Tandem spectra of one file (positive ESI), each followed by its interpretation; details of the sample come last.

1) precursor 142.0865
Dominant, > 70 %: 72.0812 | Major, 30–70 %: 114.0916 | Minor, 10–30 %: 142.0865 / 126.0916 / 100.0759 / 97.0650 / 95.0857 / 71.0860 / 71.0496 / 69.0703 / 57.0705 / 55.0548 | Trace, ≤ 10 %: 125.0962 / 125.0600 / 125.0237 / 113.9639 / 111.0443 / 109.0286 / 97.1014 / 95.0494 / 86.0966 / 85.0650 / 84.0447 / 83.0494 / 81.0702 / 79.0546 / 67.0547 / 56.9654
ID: The ion is C7H12NO2+. Retention 0.9 min.
Annotated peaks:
55.0548 C4H7+ loss of C3H5NO2
57.0705 C4H9+ loss of C3H3NO2
67.0547 C5H7+ loss of C2H5NO2
69.0703 C5H9+ loss of C2H3NO2
71.0496 C4H7O+ loss of C3H5NO
71.0860 C5H11+ loss of C2HNO2
72.0812 C4H10N+ loss of C3H2O2
79.0546 C6H7+ loss of CH5NO2
81.0702 C6H9+ loss of CH3NO2
83.0494 C5H7O+ loss of C2H5NO
84.0447 C4H6NO+ loss of C3H6O
85.0650 C5H9O+ loss of C2H3NO
97.0650 C6H9O+ loss of CH3NO
100.0759 C5H10NO+ loss of C2H2O
111.0443 C6H7O2+ loss of CH5N
114.0916 C6H12NO+ loss of CO
125.0600 C7H9O2+ loss of NH3
142.0865 C7H12NO2+ precursor

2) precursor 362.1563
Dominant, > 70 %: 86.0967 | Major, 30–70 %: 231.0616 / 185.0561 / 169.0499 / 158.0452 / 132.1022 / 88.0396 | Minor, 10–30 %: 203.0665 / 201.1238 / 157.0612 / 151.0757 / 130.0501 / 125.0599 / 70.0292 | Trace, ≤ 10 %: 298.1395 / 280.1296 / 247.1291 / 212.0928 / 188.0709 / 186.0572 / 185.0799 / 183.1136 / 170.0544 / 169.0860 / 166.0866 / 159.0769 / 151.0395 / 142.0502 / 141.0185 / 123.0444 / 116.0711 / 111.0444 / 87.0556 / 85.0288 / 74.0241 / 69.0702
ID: Likely formula C14H23N3O8 ([M+H]+, ion C14H24N3O8+). Likely class: Polypeptides. Retention 0.9 min.
Possible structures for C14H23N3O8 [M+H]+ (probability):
Asp-Asp-Ile, CCC(C)C(NC(=O)C(CC(=O)O)NC(=O)C(N)CC(=O)O)C(=O)O (0.13)
Asp-Asp-Leu, CC(C)CC(NC(=O)C(CC(=O)O)NC(=O)C(N)CC(=O)O)C(=O)O (0.11)
other (0.76)
Annotated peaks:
70.0292 C3H4NO+
74.0241 C2H4NO2+
85.0288 C4H5O2+
86.0967 C5H12N+
88.0396 C3H6NO2+
111.0444 C6H7O2+
116.0711 C5H10NO2+
123.0444 C7H7O2+
125.0599 C7H9O2+
130.0501 C5H8NO3+
132.1022 C6H14NO2+
141.0185 C6H5O4+
142.0502 C6H8NO3+
151.0395 C8H7O3+
151.0757 C9H11O2+
157.0612 C6H9N2O3+
158.0452 C6H8NO4+
159.0769 C6H11N2O3+
166.0866 C9H12NO2+
169.0499 C8H9O4+
169.0860 C9H13O3+
183.1136 C9H15N2O2+
185.0561 C7H9N2O4+
188.0709 C11H10NO2+
201.1238 C9H17N2O3+
203.0665 C7H11N2O5+
212.0928 C10H14NO4+
231.0616 C8H11N2O6+
247.1291 C10H19N2O5+
280.1296 C13H18N3O4+ loss of CH6O4
298.1395 C13H20N3O5+ loss of CH2O2 + H2O

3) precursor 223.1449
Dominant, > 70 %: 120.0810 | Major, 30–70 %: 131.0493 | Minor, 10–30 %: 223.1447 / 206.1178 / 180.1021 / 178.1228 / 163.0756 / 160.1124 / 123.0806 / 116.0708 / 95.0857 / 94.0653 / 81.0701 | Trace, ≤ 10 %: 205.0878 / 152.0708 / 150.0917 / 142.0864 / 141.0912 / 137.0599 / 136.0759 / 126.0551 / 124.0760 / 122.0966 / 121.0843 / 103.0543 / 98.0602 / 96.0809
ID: The ion is C12H19N2O2+. Retention 0.9 min.
Annotated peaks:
81.0701 C6H9+
94.0653 C6H8N+
95.0857 C7H11+
96.0809 C6H10N+
98.0602 C5H8NO+
116.0708 C5H10NO2+
120.0810 C8H10N+
122.0966 C8H12N+
123.0806 C8H11O+
124.0760 C7H10NO+ loss of C5H9NO
131.0493 C9H7O+ loss of C3H12N2O
136.0759 C8H10NO+ loss of C4H9NO
137.0599 C8H9O2+ loss of C4H10N2
141.0912 C8H13O2+ loss of C4H6N2
142.0864 C7H12NO2+ loss of C5H7N
150.0917 C9H12NO+ loss of C3H7NO
152.0708 C8H10NO2+ loss of C4H9N
160.1124 C11H14N+ loss of CH5NO2
163.0756 C10H11O2+ loss of C2H8N2
178.1228 C11H16NO+ loss of CH3NO
180.1021 C10H14NO2+ loss of C2H5N
206.1178 C12H16NO2+ loss of NH3
223.1447 C12H19N2O2+ precursor

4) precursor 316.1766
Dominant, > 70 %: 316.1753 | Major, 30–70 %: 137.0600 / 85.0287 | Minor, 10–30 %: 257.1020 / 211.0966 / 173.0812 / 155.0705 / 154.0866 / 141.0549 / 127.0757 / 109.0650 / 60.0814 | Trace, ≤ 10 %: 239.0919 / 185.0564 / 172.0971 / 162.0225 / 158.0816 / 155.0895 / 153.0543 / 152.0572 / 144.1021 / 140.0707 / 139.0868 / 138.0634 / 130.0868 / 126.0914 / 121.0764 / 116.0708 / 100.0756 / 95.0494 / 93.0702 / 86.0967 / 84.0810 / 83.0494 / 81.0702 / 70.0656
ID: Fragments are those of a acylcarnitine. Mass fits CAR 8:2;O2, C15H25NO6, as [M+H]+. Retention 0.9 min.
Annotated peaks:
60.0814 C3H10N+
70.0656 C4H8N+
81.0702 C6H9+
83.0494 C5H7O+
84.0810 C5H10N+
85.0287 C4H5O2+
86.0967 C5H12N+
93.0702 C7H9+
95.0494 C6H7O+
100.0756 C5H10NO+
109.0650 C7H9O+
116.0708 C5H10NO2+
126.0914 C7H12NO+
127.0757 C7H11O2+
137.0600 C8H9O2+
140.0707 C7H10NO2+
141.0549 C7H9O3+
144.1021 C7H14NO2+
153.0543 C8H9O3+
154.0866 C8H12NO2+
155.0705 C8H11O3+
158.0816 C7H12NO3+
172.0971 C8H14NO3+
173.0812 C8H13O4+
211.0966 C11H15O4+
239.0919 C12H15O5+ loss of C3H11NO
257.1020 C12H17O6+ loss of C3H9N
316.1753 C15H26NO6+ precursor

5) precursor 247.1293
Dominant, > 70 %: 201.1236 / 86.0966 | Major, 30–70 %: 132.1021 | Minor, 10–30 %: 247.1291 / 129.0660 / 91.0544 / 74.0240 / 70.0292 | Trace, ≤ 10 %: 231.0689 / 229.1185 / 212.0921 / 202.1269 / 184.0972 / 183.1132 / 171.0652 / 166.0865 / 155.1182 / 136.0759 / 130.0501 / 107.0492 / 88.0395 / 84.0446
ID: Likely formula C10H18N2O5 ([M+H]+, ion C10H19N2O5+). Retention 0.9 min.
Possible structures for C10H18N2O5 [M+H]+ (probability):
beta-Aspartylleucine, CC(C)CC(NC(=O)CC(N)C(=O)O)C(=O)O (0.43)
Asp-Ile, CCC(C)C(NC(=O)C(N)CC(=O)O)C(=O)O (0.03)
other (0.54)
Annotated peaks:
70.0292 C3H4NO+
74.0240 C2H4NO2+
84.0446 C4H6NO+
86.0966 C5H12N+
88.0395 C3H6NO2+
91.0544 C7H7+
107.0492 C7H7O+
129.0660 C5H9N2O2+
132.1021 C6H14NO2+
136.0759 C8H10NO+
155.1182 C8H15N2O+ loss of C2H4O4
166.0865 C9H12NO2+ loss of CH7NO3
201.1236 C9H17N2O3+ loss of CH2O2
212.0921 C10H14NO4+ loss of H2O + NH3
247.1291 C10H19N2O5+ precursor

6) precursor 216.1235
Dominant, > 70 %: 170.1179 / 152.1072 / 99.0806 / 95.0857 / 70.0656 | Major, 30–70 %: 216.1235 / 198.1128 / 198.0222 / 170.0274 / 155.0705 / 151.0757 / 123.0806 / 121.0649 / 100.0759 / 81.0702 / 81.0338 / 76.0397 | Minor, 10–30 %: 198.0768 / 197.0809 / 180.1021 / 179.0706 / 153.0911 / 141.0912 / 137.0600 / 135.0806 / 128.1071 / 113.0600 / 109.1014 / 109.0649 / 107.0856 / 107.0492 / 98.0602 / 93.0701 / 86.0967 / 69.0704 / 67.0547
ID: Likely formula C10H17NO4 ([M+H]+, ion C10H18NO4+). Likely class: Carboxylic acids and derivatives. Retention 1.0 min.
Annotated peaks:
67.0547 C5H7+
69.0704 C5H9+
70.0656 C4H8N+
76.0397 C2H6NO2+
81.0338 C5H5O+
81.0702 C6H9+
86.0967 C5H12N+
93.0701 C7H9+
95.0857 C7H11+
98.0602 C5H8NO+
99.0806 C6H11O+
100.0759 C5H10NO+
107.0492 C7H7O+
107.0856 C8H11+
109.0649 C7H9O+
109.1014 C8H13+
113.0600 C6H9O2+
121.0649 C8H9O+ loss of C2H9NO3
123.0806 C8H11O+ loss of C2H7NO3
128.1071 C7H14NO+ loss of C3H4O3
135.0806 C9H11O+ loss of CH7NO3
137.0600 C8H9O2+ loss of C2H9NO2
141.0912 C8H13O2+ loss of C2H5NO2
151.0757 C9H11O2+ loss of CH7NO2
152.1072 C9H14NO+ loss of CH2O2 + H2O
153.0911 C9H13O2+ loss of CH5NO2
155.0705 C8H11O3+ loss of C2H7NO
170.1179 C9H16NO2+ loss of CH2O2
180.1021 C10H14NO2+ loss of 2 H2O
198.1128 C10H16NO3+ loss of H2O
216.1235 C10H18NO4+ precursor

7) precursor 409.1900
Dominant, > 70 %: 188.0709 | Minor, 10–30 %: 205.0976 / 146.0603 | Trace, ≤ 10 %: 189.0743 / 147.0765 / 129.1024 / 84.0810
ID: The ion is C22H25N4O4+. Likely class: Indoles and derivatives. Retention 1.0 min.
Possible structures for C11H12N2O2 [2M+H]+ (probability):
Tryptophan, NC(Cc1c[nH]c2ccccc12)C(=O)O (0.30)
other (0.70)
Annotated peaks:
129.1024 C6H13N2O+
146.0603 C9H8NO+
188.0709 C11H10NO2+
205.0976 C11H13N2O2+

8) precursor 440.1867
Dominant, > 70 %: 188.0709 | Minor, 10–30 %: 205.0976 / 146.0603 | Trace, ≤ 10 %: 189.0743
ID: Not annotated. Retention 1.0 min.

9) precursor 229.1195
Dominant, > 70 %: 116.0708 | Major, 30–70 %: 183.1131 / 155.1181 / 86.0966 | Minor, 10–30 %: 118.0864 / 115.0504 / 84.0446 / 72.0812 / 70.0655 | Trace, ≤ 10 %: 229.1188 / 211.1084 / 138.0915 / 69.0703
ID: Likely formula C10H16N2O4 ([M+H]+, ion C10H17N2O4+). Likely class: Carboxylic acids and derivatives. Retention 1.0 min.
Possible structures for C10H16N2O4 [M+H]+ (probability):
Pyroglutamylvaline, CC(C)C(NC(=O)C1CCC(=O)N1)C(=O)O (0.24)
Hydroxyprolyl-Proline, O=C(O)C1CCCN1C(=O)C1CC(O)CN1 (0.03)
CC(C)C(N)C(=O)N1C(=O)CCC1C(=O)O (0.03)
other (0.70)
Annotated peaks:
69.0703 C5H9+
70.0655 C4H8N+
72.0812 C4H10N+
84.0446 C4H6NO+
86.0966 C5H12N+
115.0504 C4H7N2O2+
116.0708 C5H10NO2+
118.0864 C5H12NO2+
138.0915 C8H12NO+ loss of C2H5NO3
155.1181 C8H15N2O+ loss of C2H2O3
183.1131 C9H15N2O2+ loss of CH2O2
211.1084 C10H15N2O3+ loss of H2O
229.1188 C10H17N2O4+ precursor

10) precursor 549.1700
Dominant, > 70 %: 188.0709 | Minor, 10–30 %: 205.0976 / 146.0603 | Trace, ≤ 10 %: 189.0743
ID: Not annotated. Retention 1.0 min.

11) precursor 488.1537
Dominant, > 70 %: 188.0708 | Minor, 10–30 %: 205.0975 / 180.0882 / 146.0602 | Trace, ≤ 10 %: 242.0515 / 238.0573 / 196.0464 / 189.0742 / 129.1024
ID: Not annotated. Retention 1.0 min.

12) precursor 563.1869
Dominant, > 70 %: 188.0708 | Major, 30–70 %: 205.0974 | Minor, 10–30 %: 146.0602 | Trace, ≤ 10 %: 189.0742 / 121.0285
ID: Not annotated. Retention 1.0 min.

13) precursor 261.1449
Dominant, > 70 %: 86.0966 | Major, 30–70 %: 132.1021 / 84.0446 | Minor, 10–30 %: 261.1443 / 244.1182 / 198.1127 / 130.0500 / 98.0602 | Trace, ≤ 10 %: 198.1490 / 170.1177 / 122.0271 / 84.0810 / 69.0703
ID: Neutral formula C11H20N2O5 ([M+H]+); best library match gamma-Glutamylleucine, SMILES CC(C)CC(NC(=O)CCC(N)C(=O)O)C(=O)O. A positional isomer or stereoisomer could give the same spectrum. (Organic acids and derivatives > Carboxylic acids and derivatives). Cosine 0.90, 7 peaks. Retention 1.1 min.
Annotated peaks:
84.0446 C4H6NO+
86.0966 C5H12N+
130.0500 C5H8NO3+
132.1021 C6H14NO2+
170.1177 C9H16NO2+ loss of C2H5NO3
198.1127 C10H16NO3+ loss of CH5NO2
244.1182 C11H18NO5+ loss of NH3
261.1443 C11H21N2O5+ precursor

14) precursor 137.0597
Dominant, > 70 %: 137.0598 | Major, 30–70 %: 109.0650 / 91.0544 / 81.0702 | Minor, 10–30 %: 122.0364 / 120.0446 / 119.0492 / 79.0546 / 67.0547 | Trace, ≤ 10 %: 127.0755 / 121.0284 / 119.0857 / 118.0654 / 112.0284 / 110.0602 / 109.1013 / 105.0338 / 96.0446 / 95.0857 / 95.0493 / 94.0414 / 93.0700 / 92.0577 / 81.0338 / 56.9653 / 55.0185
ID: The ion is C8H9O2+. Retention 1.1 min.
Annotated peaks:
55.0185 C3H3O+ loss of C5H6O
67.0547 C5H7+ loss of C3H2O2
79.0546 C6H7+ loss of C2H2O2
81.0338 C5H5O+ loss of C3H4O
81.0702 C6H9+ loss of C2O2
91.0544 C7H7+ loss of CH2O2
93.0700 C7H9+ loss of CO2
95.0493 C6H7O+ loss of C2H2O
105.0338 C7H5O+ loss of CH4O
109.0650 C7H9O+ loss of CO
119.0492 C8H7O+ loss of H2O
121.0284 C7H5O2+ loss of CH4
122.0364 C7H6O2+•
137.0598 C8H9O2+ precursor

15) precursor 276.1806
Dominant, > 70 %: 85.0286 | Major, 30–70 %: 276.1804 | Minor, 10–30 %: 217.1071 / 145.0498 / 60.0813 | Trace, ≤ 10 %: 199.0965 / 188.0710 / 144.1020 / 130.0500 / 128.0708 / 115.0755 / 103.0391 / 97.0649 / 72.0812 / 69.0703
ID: Level 3: CAR 6:0;O | C13H25NO5 | [M+H]+. Only the carbons, unsaturation and extra oxygens of the chain are known. Retention 1.1 min.
Annotated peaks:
60.0813 C3H10N+
69.0703 C5H9+
85.0286 C4H5O2+
103.0391 C4H7O3+
115.0755 C6H11O2+
128.0708 C6H10NO2+
145.0498 C6H9O4+
217.1071 C10H17O5+ loss of C3H9N
276.1804 C13H26NO5+ precursor

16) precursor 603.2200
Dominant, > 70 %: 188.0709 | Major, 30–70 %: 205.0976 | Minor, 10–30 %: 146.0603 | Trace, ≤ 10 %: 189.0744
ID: No annotation. Retention 1.1 min.

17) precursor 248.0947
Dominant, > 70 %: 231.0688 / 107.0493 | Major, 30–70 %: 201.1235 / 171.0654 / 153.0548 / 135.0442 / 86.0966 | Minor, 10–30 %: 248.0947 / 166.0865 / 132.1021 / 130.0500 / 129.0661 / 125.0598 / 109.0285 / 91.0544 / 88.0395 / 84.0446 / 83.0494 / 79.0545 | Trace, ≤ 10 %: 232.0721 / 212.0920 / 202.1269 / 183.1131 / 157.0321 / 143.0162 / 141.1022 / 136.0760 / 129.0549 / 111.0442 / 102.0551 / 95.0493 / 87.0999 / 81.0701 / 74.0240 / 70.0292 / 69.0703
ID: The ion is C10H18NO4S+. Retention 1.1 min.
Annotated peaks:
79.0545 C6H7+
83.0494 C5H7O+
91.0544 C7H7+
95.0493 C6H7O+
107.0493 C7H7O+
109.0285 C6H5O2+
111.0442 C6H7O2+
125.0598 C7H9O2+
129.0549 C6H9O3+
135.0442 C8H7O2+
143.0162 C6H7O2S+
153.0548 C8H9O3+ loss of C2H9NOS
157.0321 C7H9O2S+ loss of C3H9NO2
166.0865 C9H12NO2+ loss of CH6O2S
171.0654 C8H11O4+ loss of C2H7NS
212.0920 C10H14NO4+ loss of H4S
231.0688 C10H15O4S+ loss of NH3
248.0947 C10H18NO4S+ precursor

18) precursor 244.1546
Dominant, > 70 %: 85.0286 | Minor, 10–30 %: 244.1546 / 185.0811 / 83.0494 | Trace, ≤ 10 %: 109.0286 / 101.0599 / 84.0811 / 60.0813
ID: The ion is C12H22NO4+. Retention 1.1 min.
Annotated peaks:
60.0813 C3H10N+
83.0494 C5H7O+
84.0811 C5H10N+
85.0286 C4H5O2+
101.0599 C5H9O2+
109.0286 C6H5O2+
185.0811 C9H13O4+ loss of C3H9N
244.1546 C12H22NO4+ precursor

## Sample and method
Species: Homo sapiens
MS platform: Q Exactive
Preparation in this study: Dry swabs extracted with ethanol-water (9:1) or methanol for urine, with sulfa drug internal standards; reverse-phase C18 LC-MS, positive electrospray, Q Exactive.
Extract: methanol
Clinical group: healthy
Material: urine
Method: C18 positive ESI, Q Exactive
Title: Amerindians UrbanizationGradient
